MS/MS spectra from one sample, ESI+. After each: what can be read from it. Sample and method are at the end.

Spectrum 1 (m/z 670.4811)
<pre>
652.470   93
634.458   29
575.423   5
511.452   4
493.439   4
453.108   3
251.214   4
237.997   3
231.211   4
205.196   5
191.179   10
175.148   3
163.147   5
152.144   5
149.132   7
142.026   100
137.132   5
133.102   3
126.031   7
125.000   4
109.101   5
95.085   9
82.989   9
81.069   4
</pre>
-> Ion C37H69NO7P+; neutral C37H68NO7P, RDBE 5; structure open. Retention 9.0 min.

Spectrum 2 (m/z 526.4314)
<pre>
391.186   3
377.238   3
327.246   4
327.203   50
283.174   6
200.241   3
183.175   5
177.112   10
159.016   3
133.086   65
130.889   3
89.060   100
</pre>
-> C27H60NO8+; most likely C27H56O8 as [M+NH4]+. No structure assigned. (p = 0.98). Retention 9.1 min.
Chance of each structure for C27H56O8 [M+NH4]+: CCCCCCCCCCCCCOCCOCCOCCOCCOCCOCCOCCO (0.19) | CCCCCCCCCCCC(C)OCCOCCOCCOCCOCCOCCOCCO (in silico) (0.10) | something else (0.71)

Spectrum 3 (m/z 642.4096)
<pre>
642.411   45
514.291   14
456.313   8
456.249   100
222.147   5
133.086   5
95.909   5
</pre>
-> No confident match or formula. Retention 9.1 min.

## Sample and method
Organism or sample type: Burkholderia
Mass spectrometer: Orbitrap ID-X
Preparation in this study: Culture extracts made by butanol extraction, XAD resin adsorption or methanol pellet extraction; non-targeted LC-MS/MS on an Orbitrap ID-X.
Sample metadata: method: Orbitrap ID-X LC-MS/MS; extract: butanol; medium: M20
Study: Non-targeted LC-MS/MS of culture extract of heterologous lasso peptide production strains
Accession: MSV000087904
